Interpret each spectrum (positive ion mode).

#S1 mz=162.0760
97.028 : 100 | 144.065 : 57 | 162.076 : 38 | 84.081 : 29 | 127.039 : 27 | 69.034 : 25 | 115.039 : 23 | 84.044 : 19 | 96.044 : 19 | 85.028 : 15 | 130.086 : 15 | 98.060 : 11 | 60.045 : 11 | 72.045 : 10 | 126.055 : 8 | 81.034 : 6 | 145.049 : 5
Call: The ion is C6H12NO4+. Estimated probability 1.00. tR 0.2 min.
Assigned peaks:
- 60.045 C2H6NO+ loss of C4H6O3
- 69.034 C4H5O+ loss of C2H7NO3
- 72.045 C3H6NO+ loss of C3H6O3
- 81.034 C5H5O+ loss of CH7NO3
- 84.044 C4H6NO+ loss of C2H6O3
- 84.081 C5H10N+ loss of CH2O4
- 85.028 C4H5O2+ loss of C2H7NO2
- 96.044 C5H6NO+ loss of CH6O3
- 97.028 C5H5O2+ loss of CH7NO2
- 98.060 C5H8NO+ loss of CH2O2 + H2O
- 115.039 C5H7O3+ loss of CH5NO
- 126.055 C6H8NO2+ loss of 2 H2O
- 127.039 C6H7O3+ loss of H2O + NH3
- 144.065 C6H10NO3+ loss of H2O
- 145.049 C6H9O4+ loss of NH3
- 162.076 precursor

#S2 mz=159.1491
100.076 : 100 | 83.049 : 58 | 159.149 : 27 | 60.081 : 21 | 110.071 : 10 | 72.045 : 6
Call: The ion is C8H19N2O+. Estimated probability 1.00. tR 0.2 min.
Structure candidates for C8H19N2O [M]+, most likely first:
- (5-amino-5-oxopentyl)-trimethylazanium, C[N+](C)(C)CCCCC(N)=O, p=0.16
- CC(CC(N)=O)C[N+](C)(C)C (in silico), p=0.15
- (5-amino-5-oxopentan-2-yl)-trimethylazanium, CC(CCC(N)=O)[N+](C)(C)C, p=0.09
- none of these, p=0.60
Assigned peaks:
- 60.081 C3H10N+ loss of C5H9NO
- 72.045 C3H6NO+ loss of C5H13N
- 83.049 C5H7O+ loss of C3H12N2
- 100.076 C5H10NO+ loss of C3H9N
- 159.149 precursor

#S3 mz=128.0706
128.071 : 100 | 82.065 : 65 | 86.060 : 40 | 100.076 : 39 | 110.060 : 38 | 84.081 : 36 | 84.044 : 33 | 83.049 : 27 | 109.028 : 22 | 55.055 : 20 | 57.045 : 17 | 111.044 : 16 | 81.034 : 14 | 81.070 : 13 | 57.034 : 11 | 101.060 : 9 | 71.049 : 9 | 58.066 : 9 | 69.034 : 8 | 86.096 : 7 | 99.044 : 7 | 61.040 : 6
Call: The ion is C6H10NO2+. Estimated probability 1.00. tR 0.1 min.
Assigned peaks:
- 55.055 C4H7+ loss of C2H3NO2
- 57.034 C3H5O+ loss of C3H5NO
- 58.066 C3H8N+ loss of C3H2O2
- 69.034 C4H5O+ loss of C2H5NO
- 71.049 C4H7O+ loss of C2H3NO
- 81.034 C5H5O+ loss of CH5NO
- 82.065 C5H8N+ loss of CH2O2
- 83.049 C5H7O+ loss of CH3NO
- 84.044 C4H6NO+ loss of C2H4O
- 84.081 C5H10N+ loss of CO2
- 86.060 C4H8NO+ loss of C2H2O
- 99.044 C5H7O2+ loss of CH3N
- 100.076 C5H10NO+ loss of CO
- 101.060 C5H9O2+ loss of HCN
- 110.060 C6H8NO+ loss of H2O
- 111.044 C6H7O2+ loss of NH3
- 128.071 precursor

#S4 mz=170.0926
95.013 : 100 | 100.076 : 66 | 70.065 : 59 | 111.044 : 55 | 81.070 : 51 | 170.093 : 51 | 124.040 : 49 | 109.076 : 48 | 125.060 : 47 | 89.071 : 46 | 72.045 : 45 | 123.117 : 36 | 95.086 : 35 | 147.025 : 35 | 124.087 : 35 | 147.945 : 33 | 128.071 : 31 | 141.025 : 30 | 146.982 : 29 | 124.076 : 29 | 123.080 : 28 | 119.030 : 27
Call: Ion C7H12N3O2+, likely [M+H]+ of C7H11N3O2; structure open. Estimated probability 0.92. tR 0.0 min.
Structure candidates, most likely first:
- 3-methylhistidine, C[n+]1c[nH]cc1CC(N)C(=O)O as [M+H]+, p=0.07
- 1-Methyl-L-histidine, Cn1cnc(CC(N)C(=O)O)c1 as [M+H]+, p=0.04
- none of these, p=0.89
Assigned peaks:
- 70.065 C4H8N+ loss of C3H4N2O2
- 72.045 C3H6NO+ loss of C4H6N2O
- 81.070 C6H9+ loss of CH3N3O2
- 89.071 C3H9N2O+ loss of C4H3NO
- 95.013 C5H3O2+ loss of C2H9N3
- 100.076 C5H10NO+ loss of C2H2N2O
- 109.076 C6H9N2+ loss of CH3NO2
- 111.044 C6H7O2+ loss of CH5N3
- 124.040 C6H6NO2+ loss of CH6N2
- 124.087 C6H10N3+ loss of CH2O2
- 128.071 C6H10NO2+ loss of CH2N2
- 170.093 precursor

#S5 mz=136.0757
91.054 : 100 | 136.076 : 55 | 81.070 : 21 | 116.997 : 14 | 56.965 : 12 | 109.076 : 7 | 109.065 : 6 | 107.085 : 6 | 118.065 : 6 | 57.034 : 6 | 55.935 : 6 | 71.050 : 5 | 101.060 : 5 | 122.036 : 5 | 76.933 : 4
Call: The ion is C8H10NO+. Estimated probability 1.00. tR 0.1 min.
Assigned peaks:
- 57.034 C3H5O+ loss of C5H5N
- 71.050 C4H7O+ loss of C4H3N
- 81.070 C6H9+ loss of C2HNO
- 91.054 C7H7+ loss of CH3NO
- 109.065 C7H9O+ loss of HCN
- 118.065 C8H8N+ loss of H2O
- 136.076 precursor

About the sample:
Sample origin: Homo sapiens
Acquired on: Q Exactive
Study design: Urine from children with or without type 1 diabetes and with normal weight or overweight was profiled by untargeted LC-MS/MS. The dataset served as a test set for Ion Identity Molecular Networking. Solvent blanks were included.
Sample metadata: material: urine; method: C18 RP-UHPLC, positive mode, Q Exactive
Data set: IIN - Seed Urine Data
